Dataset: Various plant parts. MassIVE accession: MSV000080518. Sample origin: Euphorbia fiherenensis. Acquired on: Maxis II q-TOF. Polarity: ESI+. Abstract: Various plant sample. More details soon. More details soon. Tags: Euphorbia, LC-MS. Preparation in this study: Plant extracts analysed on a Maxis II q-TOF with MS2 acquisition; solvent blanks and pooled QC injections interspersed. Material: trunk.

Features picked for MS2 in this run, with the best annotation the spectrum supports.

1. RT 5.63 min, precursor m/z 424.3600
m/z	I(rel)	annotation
407.3348	100.0	C22H47O6+ (loss of NH3)
133.0857	36.8
239.1490	27.5	C10H23O6+ (loss of C12H27N)
89.0611	27.3
408.3377	22.9
177.1114	14.3
257.2474	9.2
424.3616	8.6	C22H50NO6+ (precursor)
169.1943	5.1	C12H25+
301.2740	4.9
195.1206	4.6	C8H19O5+
409.3432	4.2
213.2267	3.9
151.0958	3.2
Which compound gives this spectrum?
Laureth-5, CCCCCCCCCCCCOCCOCCOCCOCCOCCO or a close isomer (C22H46O6, [M+NH4]+). Class: Organooxygen compounds. (p = 0.90).
Chance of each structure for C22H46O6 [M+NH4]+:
  Laureth-5, CCCCCCCCCCCCOCCOCCOCCOCCOCCO, p=0.39
  other, p=0.61

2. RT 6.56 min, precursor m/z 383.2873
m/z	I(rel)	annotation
212.1272	100.0	C11H18NO3+ (loss of C10H21NO)
194.1164	92.7	C11H16NO2+ (loss of C10H23NO2)
176.1046	20.0
254.1360	14.6	C13H20NO4+ (loss of C8H19N)
213.1288	14.5
167.1063	13.4	C10H15O2+
324.2483	12.2
195.1211	11.9
366.2594	7.1	C21H36NO4+ (loss of NH3)
121.1026	6.3	C9H13+
149.0963	5.6	C10H13O+
236.1232	5.4
134.0962	4.6	C9H12N+
166.1239	4.0	C10H16NO+
325.2507	3.5
383.2887	3.5	C21H39N2O4+ (precursor)
Identity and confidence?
C21H39N2O4+; most likely C21H35NO4 as [M+NH4]+. No structure assigned. (p = 0.96)

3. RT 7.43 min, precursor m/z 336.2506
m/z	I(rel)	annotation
336.2520	100.0	C20H34NO3+ (precursor)
224.1283	11.4	C12H18NO3+ (loss of C8H16)
225.1327	1.0
321.2281	0.6
Annotation?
Composition C20H34NO3+; not identified further. (p = 0.98)

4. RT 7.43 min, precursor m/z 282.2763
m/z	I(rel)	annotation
282.2779	100.0	C18H36NO+ (precursor)
247.2412	27.5	C18H31+ (loss of H2O + NH3)
265.2510	21.9	C18H33O+ (loss of NH3)
97.1034	14.5
121.1001	13.1	C9H13+ (loss of C9H23NO)
114.0899	12.4	C6H12NO+ (loss of C12H24)
83.0859	11.4	C6H11+ (loss of C12H25NO)
149.1299	11.3
135.1157	11.3	C10H15+ (loss of C8H21NO)
95.0861	10.7	C7H11+ (loss of C11H25NO)
170.1532	9.3	C10H20NO+ (loss of C8H16)
142.1230	8.9	C8H16NO+ (loss of C10H20)
97.0645	8.4	C6H9O+ (loss of C12H27N)
93.0719	7.5
212.1978	7.3
111.0800	7.3	C7H11O+ (loss of C11H25N)
81.0728	6.0
184.1679	5.7	C11H22NO+ (loss of C7H14)
165.1616	5.6	C12H21+ (loss of C6H15NO)
163.1466	5.0
85.1015	4.7	C6H13+ (loss of C12H23NO)
86.0621	4.6
128.1045	4.6
156.1412	4.0
100.0759	3.9	C5H10NO+ (loss of C13H26)
164.1521	3.8
167.1411	3.8	C11H19O+ (loss of C7H17N)
153.1313	3.7
111.1184	3.5	C8H15+ (loss of C10H21NO)
195.1723	3.4	C13H23O+ (loss of C5H13N)
151.1453	3.3
125.0958	3.3	C8H13O+ (loss of C10H23N)
181.1576	3.3	C12H21O+ (loss of C6H15N)
155.1443	3.2	C10H19O+ (loss of C8H17N)
137.1323	3.1	C10H17+ (loss of C8H19NO)
177.1667	3.1
Which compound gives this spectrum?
Composition C18H36NO+; not identified further. Class: Fatty Acyls. (p = 1.00)

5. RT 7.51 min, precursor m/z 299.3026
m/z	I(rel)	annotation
282.2779	100.0	C18H36NO+ (loss of NH3)
265.2514	23.0
247.2412	18.3
283.2791	17.4
97.1021	10.6	C7H13+
111.1159	8.2	C8H15+ (loss of C10H24N2O)
135.1151	7.6	C10H15+ (loss of C8H24N2O)
83.0880	6.3
121.1017	6.2	C9H13+ (loss of C9H26N2O)
114.0914	5.7	C6H12NO+ (loss of C12H27N)
128.1067	5.3	C7H14NO+ (loss of C11H25N)
149.1318	5.0	C11H17+ (loss of C7H22N2O)
111.0812	4.8	C7H11O+ (loss of C11H28N2)
266.2538	4.6
100.0757	4.1	C5H10NO+ (loss of C13H29N)
142.1221	3.8
184.1672	3.6
81.0722	3.5
167.1415	3.5
163.1474	3.4
170.1536	3.2
156.1419	3.1
125.0953	3.1
What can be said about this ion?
Composition C18H39N2O+; not identified further. (p = 0.94)
